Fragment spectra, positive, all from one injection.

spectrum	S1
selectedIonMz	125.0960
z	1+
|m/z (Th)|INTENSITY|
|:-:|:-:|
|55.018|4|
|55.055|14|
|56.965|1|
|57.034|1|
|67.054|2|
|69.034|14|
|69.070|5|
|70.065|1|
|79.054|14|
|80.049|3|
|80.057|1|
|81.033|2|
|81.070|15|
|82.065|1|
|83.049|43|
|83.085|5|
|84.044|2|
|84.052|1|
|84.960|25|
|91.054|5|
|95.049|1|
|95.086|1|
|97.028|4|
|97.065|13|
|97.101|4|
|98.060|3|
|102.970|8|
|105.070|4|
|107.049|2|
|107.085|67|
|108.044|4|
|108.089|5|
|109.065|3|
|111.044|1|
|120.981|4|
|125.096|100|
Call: The ion is C8H13O+. May be an in-source fragment. (p = 1.00). Observed at 52 s.
Assigned peaks: 125.096 C8H13O+ (precursor); 109.065 C7H9O+ (loss of CH4); 107.085 C8H11+ (loss of H2O); 97.101 C7H13+ (loss of CO); 97.065 C6H9O+ (loss of C2H4); 91.054 C7H7+ (loss of CH6O); 83.085 C6H11+ (loss of C2H2O); 83.049 C5H7O+ (loss of C3H6); 81.070 C6H9+ (loss of C2H4O); 79.054 C6H7+ (loss of C2H6O); 69.070 C5H9+ (loss of C3H4O); 69.034 C4H5O+ (loss of C4H8); 55.055 C4H7+ (loss of C4H6O); 55.018 C3H3O+ (loss of C5H10)

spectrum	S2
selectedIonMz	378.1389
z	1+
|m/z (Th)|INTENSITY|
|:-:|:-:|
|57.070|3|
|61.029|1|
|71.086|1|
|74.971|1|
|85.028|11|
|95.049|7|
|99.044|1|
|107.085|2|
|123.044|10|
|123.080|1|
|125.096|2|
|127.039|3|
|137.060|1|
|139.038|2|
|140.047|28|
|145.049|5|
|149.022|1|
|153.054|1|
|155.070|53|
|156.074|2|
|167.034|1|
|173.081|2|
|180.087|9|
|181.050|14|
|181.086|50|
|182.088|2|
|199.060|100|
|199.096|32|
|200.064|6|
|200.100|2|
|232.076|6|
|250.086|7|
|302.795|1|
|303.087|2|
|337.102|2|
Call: Glucosyringic acid, COc1cc(C(=O)O)cc(OC)c1OC1OC(CO)C(O)C(O)C1O or a close isomer (C15H20O10, [M+NH4]+). Class: Tannins. (p = 0.94). Observed at 53 s.
Assigned peaks: 199.096 C10H15O4+; 199.060 C9H11O5+; 181.086 C10H13O3+; 181.050 C9H9O4+; 180.087 C6H14NO5+; 155.070 C8H11O3+; 145.049 C6H9O4+; 140.047 C7H8O3+•; 123.044 C7H7O2+; 95.049 C6H7O+; 85.028 C4H5O2+
Candidates for C15H20O10 [M+NH4]+, with the chance of each: Glucosyringic acid, COc1cc(C(=O)O)cc(OC)c1OC1OC(CO)C(O)C(O)C1O 35%; Benzoic acid + 1O, 2MeO, O-Hex, COc1cc(C(=O)OC2OC(CO)C(O)C(O)C2O)cc(OC)c1O 18%; other 47%

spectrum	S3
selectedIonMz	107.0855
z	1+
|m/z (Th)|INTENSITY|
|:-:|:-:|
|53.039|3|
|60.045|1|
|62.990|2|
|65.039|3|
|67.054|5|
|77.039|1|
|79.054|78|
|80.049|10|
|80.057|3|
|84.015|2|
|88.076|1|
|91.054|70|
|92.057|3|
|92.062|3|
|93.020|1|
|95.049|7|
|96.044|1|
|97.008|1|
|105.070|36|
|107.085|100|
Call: The ion is C8H11+. May be an in-source fragment. (p = 1.00). Observed at 55 s.
Assigned peaks: 107.085 C8H11+ (precursor); 91.054 C7H7+ (loss of CH4); 79.054 C6H7+ (loss of C2H4); 67.054 C5H7+ (loss of C3H4); 65.039 C5H5+ (loss of C3H6)

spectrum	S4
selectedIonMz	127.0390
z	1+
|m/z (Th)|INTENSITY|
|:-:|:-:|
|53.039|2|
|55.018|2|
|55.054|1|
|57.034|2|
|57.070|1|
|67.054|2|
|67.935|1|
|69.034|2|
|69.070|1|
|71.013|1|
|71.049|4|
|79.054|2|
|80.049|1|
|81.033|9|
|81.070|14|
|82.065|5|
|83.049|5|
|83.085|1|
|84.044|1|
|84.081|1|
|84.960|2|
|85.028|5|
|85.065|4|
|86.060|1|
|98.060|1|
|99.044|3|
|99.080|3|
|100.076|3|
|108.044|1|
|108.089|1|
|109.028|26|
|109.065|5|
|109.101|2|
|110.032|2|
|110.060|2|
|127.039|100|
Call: The ion is C6H7O3+. (p = 1.00). Observed at 59 s.
Assigned peaks: 127.039 C6H7O3+ (precursor); 109.028 C6H5O2+ (loss of H2O); 99.044 C5H7O2+ (loss of CO); 85.028 C4H5O2+ (loss of C2H2O); 83.049 C5H7O+ (loss of CO2); 81.033 C5H5O+ (loss of CH2O2); 71.049 C4H7O+ (loss of C2O2); 69.034 C4H5O+ (loss of C2H2O2); 57.034 C3H5O+ (loss of C3H2O2); 55.054 C4H7+ (loss of C2O3); 55.018 C3H3O+ (loss of C3H4O2); 53.039 C4H5+ (loss of C2H2O3)

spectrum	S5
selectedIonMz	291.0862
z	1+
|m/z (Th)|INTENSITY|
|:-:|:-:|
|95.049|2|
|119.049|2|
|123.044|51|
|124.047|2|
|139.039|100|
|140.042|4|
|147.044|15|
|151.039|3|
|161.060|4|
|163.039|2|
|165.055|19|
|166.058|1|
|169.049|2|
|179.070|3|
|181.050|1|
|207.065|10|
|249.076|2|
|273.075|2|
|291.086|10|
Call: [M+H]+, C15H14O6, Oc1cc(O)c2c(c1)OC(c1ccc(O)c(O)c1)C(O)C2, epicatechin [level 2] Ambiguous: 3`,4,4`,5,7-Pentahydroxyflavan (Oc1cc(O)c2c(c1)OC(c1ccc(O)c(O)c1)CC2O) fits too. Compound class: Flavonoids. Observed at 59 s.
Assigned peaks: 291.086 C15H15O6+ (precursor); 249.076 C13H13O5+ (loss of C2H2O); 207.065 C11H11O4+ (loss of C4H4O2); 181.050 C9H9O4+; 179.070 C10H11O3+; 169.049 C8H9O4+; 165.055 C9H9O3+; 163.039 C9H7O3+; 161.060 C10H9O2+; 151.039 C8H7O3+; 147.044 C9H7O2+; 139.039 C7H7O3+; 123.044 C7H7O2+; 119.049 C8H7O+; 95.049 C6H7O+

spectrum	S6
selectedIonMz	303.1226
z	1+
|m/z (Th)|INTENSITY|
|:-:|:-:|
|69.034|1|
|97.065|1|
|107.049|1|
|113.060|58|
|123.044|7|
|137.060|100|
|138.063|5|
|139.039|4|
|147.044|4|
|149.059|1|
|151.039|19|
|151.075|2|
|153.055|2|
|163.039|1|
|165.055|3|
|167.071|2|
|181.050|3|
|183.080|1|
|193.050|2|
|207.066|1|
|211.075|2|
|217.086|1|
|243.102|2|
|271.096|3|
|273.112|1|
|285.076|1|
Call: Likely formula C17H18O5 ([M+H]+, ion C17H19O5+). (p = 0.95). Observed at 60 s.
Assigned peaks: 151.039 C8H7O3+; 147.044 C9H7O2+; 137.060 C8H9O2+; 123.044 C7H7O2+; 113.060 C6H9O2+

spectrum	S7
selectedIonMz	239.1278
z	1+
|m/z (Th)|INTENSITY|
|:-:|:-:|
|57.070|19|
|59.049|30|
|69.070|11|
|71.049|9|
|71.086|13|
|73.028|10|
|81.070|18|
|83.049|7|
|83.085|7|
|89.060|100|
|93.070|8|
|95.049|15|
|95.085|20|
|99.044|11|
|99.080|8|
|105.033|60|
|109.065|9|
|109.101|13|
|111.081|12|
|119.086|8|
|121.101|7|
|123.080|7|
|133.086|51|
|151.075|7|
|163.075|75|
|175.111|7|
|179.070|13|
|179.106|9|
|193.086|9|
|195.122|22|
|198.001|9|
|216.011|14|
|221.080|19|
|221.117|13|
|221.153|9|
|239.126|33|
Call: Tentative composition C13H19O4+. (p = 0.81). Observed at 60 s.
Assigned peaks: 239.126 C13H19O4+ (precursor); 221.117 C13H17O3+ (loss of H2O); 193.086 C11H13O3+ (loss of C2H6O); 179.106 C11H15O2+ (loss of C2H4O2); 179.070 C10H11O3+ (loss of C3H8O); 175.111 C12H15O+ (loss of CH2O2 + H2O); 163.075 C10H11O2+ (loss of C3H8O2); 151.075 C9H11O2+ (loss of C4H8O2); 133.086 C6H13O3+; 123.080 C8H11O+; 119.086 C9H11+; 111.081 C7H11O+; 109.101 C8H13+; 109.065 C7H9O+; 105.033 C7H5O+; 99.080 C6H11O+; 99.044 C5H7O2+; 95.085 C7H11+; 95.049 C6H7O+; 93.070 C7H9+; 89.060 C4H9O2+; 83.085 C6H11+; 83.049 C5H7O+; 81.070 C6H9+; 73.028 C3H5O2+; 71.086 C5H11+; 71.049 C4H7O+; 69.070 C5H9+; 59.049 C3H7O+; 57.070 C4H9+

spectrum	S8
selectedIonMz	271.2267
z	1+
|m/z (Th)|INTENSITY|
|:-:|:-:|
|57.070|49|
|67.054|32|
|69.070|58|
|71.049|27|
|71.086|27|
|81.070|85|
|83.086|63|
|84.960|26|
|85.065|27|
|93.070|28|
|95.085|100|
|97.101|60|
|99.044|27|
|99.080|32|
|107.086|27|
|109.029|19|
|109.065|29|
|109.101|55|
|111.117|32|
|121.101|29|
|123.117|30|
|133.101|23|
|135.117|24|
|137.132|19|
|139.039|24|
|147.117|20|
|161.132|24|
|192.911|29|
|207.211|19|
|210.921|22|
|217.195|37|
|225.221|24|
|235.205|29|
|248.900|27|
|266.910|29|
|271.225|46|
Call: Likely formula C16H30O3 ([M+H]+, ion C16H31O3+). (p = 0.84). Observed at 61 s.
Assigned peaks: 271.225 C16H31O3+ (precursor); 235.205 C16H27O+ (loss of 2 H2O); 225.221 C15H29O+ (loss of CH2O2); 217.195 C16H25+ (loss of 3 H2O); 207.211 C15H27+ (loss of CH2O2 + H2O); 147.117 C11H15+; 137.132 C10H17+; 135.117 C10H15+; 133.101 C10H13+; 123.117 C9H15+; 111.117 C8H15+; 109.101 C8H13+; 109.065 C7H9O+; 107.086 C8H11+; 99.080 C6H11O+; 99.044 C5H7O2+; 97.101 C7H13+; 95.085 C7H11+; 93.070 C7H9+; 85.065 C5H9O+; 83.086 C6H11+; 81.070 C6H9+; 71.086 C5H11+; 71.049 C4H7O+; 69.070 C5H9+; 67.054 C5H7+; 57.070 C4H9+

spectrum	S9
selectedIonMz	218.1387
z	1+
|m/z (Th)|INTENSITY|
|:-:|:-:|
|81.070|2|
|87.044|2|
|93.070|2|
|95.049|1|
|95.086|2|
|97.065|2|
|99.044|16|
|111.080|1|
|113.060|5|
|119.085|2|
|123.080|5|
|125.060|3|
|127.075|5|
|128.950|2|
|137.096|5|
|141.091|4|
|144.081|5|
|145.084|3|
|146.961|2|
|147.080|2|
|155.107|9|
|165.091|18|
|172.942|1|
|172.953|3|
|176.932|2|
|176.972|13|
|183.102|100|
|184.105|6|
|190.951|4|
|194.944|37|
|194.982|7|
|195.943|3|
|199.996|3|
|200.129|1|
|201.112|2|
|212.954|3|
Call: Likely formula C10H16O4 ([M+NH4]+, ion C10H20NO4+). (p = 0.99). Observed at 65 s.
Assigned peaks: 183.102 C10H15O3+ (loss of H2O + NH3); 165.091 C10H13O2+ (loss of 2 H2O + NH3); 155.107 C9H15O2+ (loss of CH5NO2); 141.091 C8H13O2+ (loss of C2H7NO2); 137.096 C9H13O+ (loss of CH7NO3); 127.075 C7H11O2+ (loss of C3H9NO2); 123.080 C8H11O+ (loss of C2H9NO3); 113.060 C6H9O2+; 99.044 C5H7O2+

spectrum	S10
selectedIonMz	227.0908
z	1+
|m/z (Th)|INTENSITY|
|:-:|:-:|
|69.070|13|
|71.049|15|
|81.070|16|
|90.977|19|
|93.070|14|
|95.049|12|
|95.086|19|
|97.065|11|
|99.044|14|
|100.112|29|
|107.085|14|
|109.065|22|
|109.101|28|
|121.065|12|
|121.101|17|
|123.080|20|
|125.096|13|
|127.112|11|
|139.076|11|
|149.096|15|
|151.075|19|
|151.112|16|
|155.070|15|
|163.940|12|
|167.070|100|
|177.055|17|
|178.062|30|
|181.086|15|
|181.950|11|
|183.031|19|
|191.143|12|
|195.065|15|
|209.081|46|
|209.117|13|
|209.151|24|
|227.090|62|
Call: Tentative composition C11H15O5+. (p = 0.78). Observed at 67 s.
Assigned peaks: 227.090 C11H15O5+ (precursor); 209.081 C11H13O4+ (loss of H2O); 195.065 C10H11O4+ (loss of CH4O); 181.086 C10H13O3+ (loss of CH2O2); 178.062 C10H10O3+•; 177.055 C10H9O3+ (loss of CH6O2); 167.070 C9H11O3+ (loss of C2H4O2); 155.070 C8H11O3+ (loss of C3H4O2); 151.075 C9H11O2+ (loss of C2H4O3); 149.096 C10H13O+ (loss of CH2O4); 139.076 C8H11O2+ (loss of C3H4O3); 127.112 C8H15O+ (loss of C3O4); 125.096 C8H13O+; 123.080 C8H11O+; 121.065 C8H9O+; 109.101 C8H13+; 109.065 C7H9O+; 107.085 C8H11+; 99.044 C5H7O2+; 97.065 C6H9O+; 95.086 C7H11+; 95.049 C6H7O+; 93.070 C7H9+; 81.070 C6H9+; 71.049 C4H7O+; 69.070 C5H9+

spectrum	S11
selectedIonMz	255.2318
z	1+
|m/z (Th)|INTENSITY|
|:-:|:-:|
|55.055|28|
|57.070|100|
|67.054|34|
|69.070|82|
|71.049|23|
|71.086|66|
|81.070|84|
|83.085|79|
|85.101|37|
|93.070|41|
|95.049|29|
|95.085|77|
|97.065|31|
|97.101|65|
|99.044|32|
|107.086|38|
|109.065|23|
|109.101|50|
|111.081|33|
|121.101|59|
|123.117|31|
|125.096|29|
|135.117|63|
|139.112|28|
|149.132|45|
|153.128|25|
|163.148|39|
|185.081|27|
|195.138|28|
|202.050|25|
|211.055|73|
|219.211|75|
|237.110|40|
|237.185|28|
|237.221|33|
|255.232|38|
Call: The ion is C16H31O2+. Class: Fatty Acyls. (p = 1.00). Observed at 67 s.
Assigned peaks: 255.232 C16H31O2+ (precursor); 237.221 C16H29O+ (loss of H2O); 219.211 C16H27+ (loss of 2 H2O); 153.128 C10H17O+; 139.112 C9H15O+; 135.117 C10H15+; 125.096 C8H13O+; 123.117 C9H15+; 111.081 C7H11O+; 109.101 C8H13+; 109.065 C7H9O+; 107.086 C8H11+; 99.044 C5H7O2+; 97.101 C7H13+; 97.065 C6H9O+; 95.085 C7H11+; 95.049 C6H7O+; 93.070 C7H9+; 85.101 C6H13+; 83.085 C6H11+; 81.070 C6H9+; 71.086 C5H11+; 71.049 C4H7O+; 69.070 C5H9+; 67.054 C5H7+; 57.070 C4H9+; 55.055 C4H7+

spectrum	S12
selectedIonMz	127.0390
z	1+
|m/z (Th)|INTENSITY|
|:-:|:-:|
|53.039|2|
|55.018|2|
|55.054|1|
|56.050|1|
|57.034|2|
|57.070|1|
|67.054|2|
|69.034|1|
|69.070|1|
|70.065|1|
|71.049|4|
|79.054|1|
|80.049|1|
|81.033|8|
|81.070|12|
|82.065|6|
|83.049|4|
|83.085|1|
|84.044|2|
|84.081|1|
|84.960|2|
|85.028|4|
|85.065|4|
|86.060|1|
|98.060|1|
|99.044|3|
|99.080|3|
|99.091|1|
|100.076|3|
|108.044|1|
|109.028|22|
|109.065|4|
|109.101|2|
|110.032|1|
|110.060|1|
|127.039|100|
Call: The ion is C6H7O3+. (p = 1.00). Observed at 70 s.
Assigned peaks: 127.039 C6H7O3+ (precursor); 109.028 C6H5O2+ (loss of H2O); 99.044 C5H7O2+ (loss of CO); 85.028 C4H5O2+ (loss of C2H2O); 83.049 C5H7O+ (loss of CO2); 81.033 C5H5O+ (loss of CH2O2); 71.049 C4H7O+ (loss of C2O2); 69.034 C4H5O+ (loss of C2H2O2); 57.034 C3H5O+ (loss of C3H2O2); 55.054 C4H7+ (loss of C2O3); 55.018 C3H3O+ (loss of C3H4O2); 53.039 C4H5+ (loss of C2H2O3)

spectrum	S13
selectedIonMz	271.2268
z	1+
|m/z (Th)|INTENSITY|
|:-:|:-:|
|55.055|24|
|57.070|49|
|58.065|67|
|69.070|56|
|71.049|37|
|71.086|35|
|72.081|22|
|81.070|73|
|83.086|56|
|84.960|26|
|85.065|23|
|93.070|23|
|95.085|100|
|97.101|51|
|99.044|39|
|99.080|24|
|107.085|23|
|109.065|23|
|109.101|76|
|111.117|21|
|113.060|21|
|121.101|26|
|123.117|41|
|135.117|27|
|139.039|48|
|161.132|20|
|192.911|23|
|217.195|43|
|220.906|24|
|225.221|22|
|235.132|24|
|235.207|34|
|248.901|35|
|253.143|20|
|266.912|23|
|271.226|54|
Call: The ion is C16H31O3+. (p = 0.93). Observed at 74 s.
Assigned peaks: 271.226 C16H31O3+ (precursor); 225.221 C15H29O+ (loss of CH2O2); 217.195 C16H25+ (loss of 3 H2O); 135.117 C10H15+; 123.117 C9H15+; 113.060 C6H9O2+; 111.117 C8H15+; 109.101 C8H13+; 109.065 C7H9O+; 107.085 C8H11+; 99.080 C6H11O+; 99.044 C5H7O2+; 97.101 C7H13+; 95.085 C7H11+; 93.070 C7H9+; 85.065 C5H9O+; 83.086 C6H11+; 81.070 C6H9+; 71.086 C5H11+; 71.049 C4H7O+; 69.070 C5H9+; 57.070 C4H9+; 55.055 C4H7+

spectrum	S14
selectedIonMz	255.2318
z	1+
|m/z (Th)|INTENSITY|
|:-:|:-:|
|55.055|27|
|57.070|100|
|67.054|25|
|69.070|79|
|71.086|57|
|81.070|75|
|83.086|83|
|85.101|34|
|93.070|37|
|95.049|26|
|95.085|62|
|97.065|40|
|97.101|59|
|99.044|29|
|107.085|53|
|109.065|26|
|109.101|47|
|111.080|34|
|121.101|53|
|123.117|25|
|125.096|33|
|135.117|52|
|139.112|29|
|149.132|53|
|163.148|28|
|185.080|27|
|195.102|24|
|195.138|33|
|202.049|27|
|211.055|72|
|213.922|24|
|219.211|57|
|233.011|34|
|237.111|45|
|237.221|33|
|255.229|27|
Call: The ion is C16H31O2+. Class: Fatty Acyls. (p = 1.00). Observed at 78 s.
Assigned peaks: 255.229 C16H31O2+ (precursor); 237.221 C16H29O+ (loss of H2O); 219.211 C16H27+ (loss of 2 H2O); 139.112 C9H15O+; 135.117 C10H15+; 125.096 C8H13O+; 123.117 C9H15+; 111.080 C7H11O+; 109.101 C8H13+; 109.065 C7H9O+; 107.085 C8H11+; 99.044 C5H7O2+; 97.101 C7H13+; 97.065 C6H9O+; 95.085 C7H11+; 95.049 C6H7O+; 93.070 C7H9+; 85.101 C6H13+; 83.086 C6H11+; 81.070 C6H9+; 71.086 C5H11+; 69.070 C5H9+; 67.054 C5H7+; 57.070 C4H9+; 55.055 C4H7+

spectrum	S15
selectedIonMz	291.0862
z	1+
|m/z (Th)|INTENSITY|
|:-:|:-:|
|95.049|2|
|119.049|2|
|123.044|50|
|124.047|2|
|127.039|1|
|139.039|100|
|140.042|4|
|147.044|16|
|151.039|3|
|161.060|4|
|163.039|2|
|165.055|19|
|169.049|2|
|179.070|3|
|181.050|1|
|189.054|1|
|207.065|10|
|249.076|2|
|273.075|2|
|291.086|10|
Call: [M+H]+, C15H14O6, Oc1cc(O)c2c(c1)OC(c1ccc(O)c(O)c1)C(O)C2, epicatechin [level 2] Ambiguous: 3`,4,4`,5,7-Pentahydroxyflavan (Oc1cc(O)c2c(c1)OC(c1ccc(O)c(O)c1)CC2O) fits too. (Phenylpropanoids and polyketides > Flavonoids). Observed at 81 s.
Assigned peaks: 291.086 C15H15O6+ (precursor); 249.076 C13H13O5+ (loss of C2H2O); 207.065 C11H11O4+ (loss of C4H4O2); 189.054 C11H9O3+; 181.050 C9H9O4+; 179.070 C10H11O3+; 169.049 C8H9O4+; 165.055 C9H9O3+; 163.039 C9H7O3+; 161.060 C10H9O2+; 151.039 C8H7O3+; 147.044 C9H7O2+; 139.039 C7H7O3+; 123.044 C7H7O2+; 119.049 C8H7O+; 95.049 C6H7O+

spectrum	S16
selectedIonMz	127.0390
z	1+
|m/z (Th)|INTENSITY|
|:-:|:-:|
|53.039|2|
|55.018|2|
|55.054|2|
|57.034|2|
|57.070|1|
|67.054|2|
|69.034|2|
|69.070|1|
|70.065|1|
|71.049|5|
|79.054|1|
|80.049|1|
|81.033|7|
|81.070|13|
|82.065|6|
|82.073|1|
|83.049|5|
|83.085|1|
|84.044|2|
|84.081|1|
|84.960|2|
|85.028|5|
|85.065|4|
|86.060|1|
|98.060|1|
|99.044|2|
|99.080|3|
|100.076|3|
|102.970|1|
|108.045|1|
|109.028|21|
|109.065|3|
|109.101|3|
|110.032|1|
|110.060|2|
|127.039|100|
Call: The ion is C6H7O3+. (p = 1.00). Observed at 82 s.
Assigned peaks: 127.039 C6H7O3+ (precursor); 109.028 C6H5O2+ (loss of H2O); 99.044 C5H7O2+ (loss of CO); 85.028 C4H5O2+ (loss of C2H2O); 83.049 C5H7O+ (loss of CO2); 81.033 C5H5O+ (loss of CH2O2); 71.049 C4H7O+ (loss of C2O2); 69.034 C4H5O+ (loss of C2H2O2); 57.034 C3H5O+ (loss of C3H2O2); 55.054 C4H7+ (loss of C2O3); 55.018 C3H3O+ (loss of C3H4O2); 53.039 C4H5+ (loss of C2H2O3)

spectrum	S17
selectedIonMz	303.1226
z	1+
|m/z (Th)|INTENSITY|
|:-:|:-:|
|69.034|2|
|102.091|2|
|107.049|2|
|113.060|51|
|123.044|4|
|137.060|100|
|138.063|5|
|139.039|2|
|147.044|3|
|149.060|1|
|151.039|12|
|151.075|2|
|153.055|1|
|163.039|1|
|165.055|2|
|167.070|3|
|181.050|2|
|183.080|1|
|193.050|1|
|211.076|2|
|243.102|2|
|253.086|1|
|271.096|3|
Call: Likely formula C17H18O5 ([M+H]+, ion C17H19O5+). (p = 0.95). Observed at 82 s.
Assigned peaks: 151.039 C8H7O3+; 137.060 C8H9O2+; 123.044 C7H7O2+; 113.060 C6H9O2+

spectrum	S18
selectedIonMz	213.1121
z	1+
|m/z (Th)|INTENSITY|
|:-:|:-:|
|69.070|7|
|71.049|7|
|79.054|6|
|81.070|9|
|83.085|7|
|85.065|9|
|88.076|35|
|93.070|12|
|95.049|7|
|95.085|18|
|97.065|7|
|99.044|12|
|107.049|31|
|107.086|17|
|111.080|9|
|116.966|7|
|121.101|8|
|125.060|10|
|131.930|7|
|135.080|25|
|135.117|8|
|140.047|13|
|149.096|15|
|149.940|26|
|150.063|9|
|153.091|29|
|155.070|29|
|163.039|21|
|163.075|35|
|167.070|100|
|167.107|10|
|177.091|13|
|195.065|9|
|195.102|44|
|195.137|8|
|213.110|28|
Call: Likely formula C11H16O4 ([M+H]+, ion C11H17O4+). Class: Phenols. (p = 0.93). Observed at 82 s.
Assigned peaks: 213.110 C11H17O4+ (precursor); 195.102 C11H15O3+ (loss of H2O); 177.091 C11H13O2+ (loss of 2 H2O); 167.107 C10H15O2+ (loss of CH2O2); 167.070 C9H11O3+ (loss of C2H6O); 163.075 C10H11O2+ (loss of CH6O2); 155.070 C8H11O3+ (loss of C3H6O); 153.091 C9H13O2+ (loss of C2H4O2); 149.096 C10H13O+ (loss of CH2O2 + H2O); 140.047 C7H8O3+•; 135.117 C10H15+ (loss of CH2O4); 135.080 C9H11O+ (loss of C2H6O3); 125.060 C7H9O2+ (loss of C4H8O2); 111.080 C7H11O+; 107.086 C8H11+; 107.049 C7H7O+; 99.044 C5H7O2+; 97.065 C6H9O+; 95.085 C7H11+; 95.049 C6H7O+; 93.070 C7H9+; 85.065 C5H9O+; 83.085 C6H11+; 81.070 C6H9+; 79.054 C6H7+; 71.049 C4H7O+; 69.070 C5H9+
Candidates for C11H16O4 [M+H]+, with the chance of each: 4-(3-hydroxypropyl)-2,6-dimethoxyphenol, COc1cc(CCCO)cc(OC)c1O 38%; other 62%

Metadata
Source given for the study: built environment
Instrument: Q Exactive
Run details: surface location: water_fountain; method: C18 positive ESI Q Exactive Plus; material: metal surface swab; setting: office building; extract: 50% ethanol
Data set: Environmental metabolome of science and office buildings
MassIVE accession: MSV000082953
